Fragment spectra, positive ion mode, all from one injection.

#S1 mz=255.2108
105.0699 45 C8H9+ (C11H18 lost)
107.0859 41 C8H11+ (C11H16 lost)
133.1009 44 C10H13+ (C9H14 lost)
145.1011 78 C11H13+ (C8H14 lost)
147.1174 54 C11H15+ (C8H12 lost)
158.9290 50
159.1166 169 C12H15+ (C7H12 lost)
173.1317 42 C13H17+ (C6H10 lost)
176.9378 39
185.1330 39 C14H17+ (C5H10 lost)
199.1478 41 C15H19+ (C4H8 lost)
204.9333 39
232.9294 130
255.2108 999 precursor
What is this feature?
Composition C19H27+; not identified further. Retention time: 3.8 min.
Ranked candidates for C19H30O2 [M+H-2H2O]+: CC12C=CCC1C1C(O)CC3CC(O)CCC3(C)C1CC2 7%; CC12C=CC3C(CCC4CC(O)CCC43C)C1CCC2O 5%; Cetadiol, CC12CCC3C(CC=C4CC(O)CCC43C)C1CC(O)C2 3%; not listed 85%

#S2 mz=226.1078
55.0548 133 C4H7+ (C7H9NO4 lost)
66.0696 15
82.0653 22 C5H8N+ (C6H8O4 lost)
83.0493 28 C5H7O+ (C6H9NO3 lost)
90.9764 29
101.0598 140 C5H9O2+ (C6H7NO2 lost)
104.1424 14
126.0549 340 C6H8NO2+ (C5H8O2 lost)
127.0385 27 C6H7O3+ (C5H9NO lost)
151.1854 14
157.0609 72
208.0972 69 C11H14NO3+ (H2O lost)
226.1075 999 precursor
Identity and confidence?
Ion formula probably C11H16NO4+. Retention time: 0.7 min.
Ranked candidates for C11H15NO4 [M+H]+: 5-(3-hydroxy-2-methyl-4-oxo-1-pyridinyl)pentanoic acid, Cc1c(O)c(=O)ccn1CCCCC(=O)O 35%; not listed 65%

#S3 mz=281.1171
105.0698 34
107.0491 60 C7H7O+ (C11H10O2 lost)
133.0648 999 C9H9O+ (C9H8O2 lost)
134.0679 35
149.0598 96 C9H9O2+ (C9H8O lost)
235.1121 22
245.0955 61 C18H13O+ (2 H2O lost)
263.1065 181 C18H15O2+ (H2O lost)
281.1168 190 precursor
Best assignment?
Composition C18H17O3+; not identified further. Likely class: Furanoid lignans. Retention time: 4.2 min.
Ranked candidates for C18H18O4 [M+H-H2O]+: Enterolactone, O=C1OCC(Cc2cccc(O)c2)C1Cc1cccc(O)c1 30%; not listed 70%

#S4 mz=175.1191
56.9654 35
60.0561 545
70.0654 999 C4H8N+ (C2H7N3O2 lost)
71.0692 27
72.0814 61 C4H10N+ (C2H5N3O2 lost)
84.0445 59
84.0807 28
112.0874 91 C5H10N3+ (CH5NO2 lost)
113.0713 36 C5H9N2O+ (CH6N2O lost)
116.0706 666 C5H10NO2+ (CH5N3 lost)
130.0976 187 C5H12N3O+ (CH3NO lost)
151.9375 28
158.0932 149 C6H12N3O2+ (NH3 lost)
175.1190 591 precursor
Which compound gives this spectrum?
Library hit: Arginine; C6H14N4O2; [M+H]+; N=C(N)NCCCC(N)C(=O)O. Class: Organic acids and derivatives / Carboxylic acids and derivatives. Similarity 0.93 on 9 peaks. Retention time: 0.4 min.

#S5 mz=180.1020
56.9653 126
97.9913 80
110.0966 29 C7H12N+ (C3H2O2 lost)
116.0019 69
116.9719 47
120.0810 105 C8H10N+ (C2H4O2 lost)
121.0887 75 C8H11N+•
134.0123 36
136.1121 33 C9H14N+ (CO2 lost)
138.0913 162 C8H12NO+ (C2H2O lost)
139.9878 11
156.9702 11
162.0914 62 C10H12NO+ (H2O lost)
180.1019 999 precursor
Identity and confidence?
Composition C10H14NO2+; not identified further. Retention time: 3.3 min.

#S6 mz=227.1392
55.0547 31
69.0702 511 C5H9+ (C6H10N2O3 lost)
87.0189 91 C2H3N2O2+ (C9H16O lost)
90.9766 69
97.0286 58 C5H5O2+ (C6H14N2O lost)
111.1169 64 C8H15+ (C3H4N2O3 lost)
139.1118 999 C9H15O+ (C2H4N2O2 lost)
140.1148 29
156.1388 25
157.0612 132 C6H9N2O3+ (C5H10 lost)
Best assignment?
Composition C11H19N2O3+; not identified further. Likely class: Diazines. Retention time: 4.2 min.

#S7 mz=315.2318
95.0857 138 C7H11+
107.0856 172 C8H11+
121.1012 150 C9H13+ (C12H18O2 lost)
133.1010 181 C10H13+ (C11H18O2 lost)
145.1010 281 C11H13+ (C10H18O2 lost)
147.1170 232 C11H15+ (C10H16O2 lost)
159.1168 267 C12H15+ (C9H16O2 lost)
161.1327 202 C12H17+ (C9H14O2 lost)
173.1328 237 C13H17+ (C8H14O2 lost)
185.1324 224 C14H17+ (C7H14O2 lost)
255.2111 132 C19H27+ (C2H4O2 lost)
279.2102 246 C21H27+ (2 H2O lost)
297.2205 821 C21H29O+ (H2O lost)
315.2318 999 precursor
What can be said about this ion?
Composition C21H31O2+; not identified further. Likely class: Steroids and steroid derivatives. Retention time: 4.0 min.

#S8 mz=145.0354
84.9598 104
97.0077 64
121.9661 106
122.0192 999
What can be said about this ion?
Not annotated. Retention time: 2.0 min.

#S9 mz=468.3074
75.0633 37
95.0606 59 C5H7N2+
100.0848 39
110.0713 806 C5H8N3+
156.0770 999 C6H10N3O2+
189.9339 43
205.9687 47
344.1726 198
398.7055 43
468.3084 343 precursor
Annotation?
C24H42N3O6+; most likely C24H41N3O6 as [M+H]+. No structure assigned. Likely class: Carboxylic acids and derivatives. Retention time: 3.6 min.

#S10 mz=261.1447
84.0446 339 C4H6NO+ (C7H15NO4 lost)
86.0965 999 C5H12N+ (C6H9NO5 lost)
130.0500 150 C5H8NO3+ (C6H13NO2 lost)
132.1019 572 C6H14NO2+ (C5H7NO3 lost)
198.1126 207 C10H16NO3+ (CH5NO2 lost)
244.1187 124 C11H18NO5+ (NH3 lost)
261.1437 66 precursor
Identity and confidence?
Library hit: gamma-Glutamylleucine; C11H20N2O5; [M+H]+; CC(C)CC(N=C(O)CCC(N)C(=O)O)C(=O)O. Regioisomers cannot be ruled out by MS2. Class: Organic acids and derivatives > Carboxylic acids and derivatives. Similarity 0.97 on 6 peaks. Retention time: 1.0 min.

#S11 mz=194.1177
58.0657 171 C3H8N+ (C8H8O2 lost)
71.9522 22
135.0440 686 C8H7O2+ (C3H9N lost)
138.1236 20
168.9085 17
194.1176 999 precursor
What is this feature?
C11H16NO2+; most likely C11H15NO2 as [M+H]+. No structure assigned. Retention time: 0.8 min.
Ranked candidates for C11H15NO2 [M+H]+: 1,3-Benzodioxolylbutanamine, CCC(N)Cc1ccc2c(c1)OCO2 22%; 3-[[ethyl(methyl)amino]methyl]benzoic acid, CCN(C)Cc1cccc(C(=O)O)c1 4%; CNC(C)Cc1cccc(C(=O)O)c1 (in silico) 3%; not listed 71%

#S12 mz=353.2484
91.0545 57 C7H7+
93.0703 67 C7H9+
95.0858 76 C7H11+
145.1018 54 C11H13+
157.1008 126 C12H13+ (C12H20O2 lost)
159.1173 103 C12H15+ (C12H18O2 lost)
183.1171 74 C14H15+ (C10H18O2 lost)
197.1327 83 C15H17+ (C9H16O2 lost)
211.1488 128 C16H19+ (C8H14O2 lost)
225.1640 112 C17H21+ (C7H12O2 lost)
235.1467 64
239.1790 63 C18H23+ (C6H10O2 lost)
335.2378 235 C24H31O+ (H2O lost)
353.2491 999 precursor
What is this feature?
Composition C24H33O2+; not identified further. Likely class: Steroids and steroid derivatives. Retention time: 4.2 min.

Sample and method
Organism or sample type: Rattus
Mass spectrometer: Q Exactive
Preparation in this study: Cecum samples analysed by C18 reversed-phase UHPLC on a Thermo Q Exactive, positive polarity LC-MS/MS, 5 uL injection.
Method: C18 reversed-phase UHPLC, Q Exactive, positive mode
Material: cecum
Title: SEED - Rat Cecum
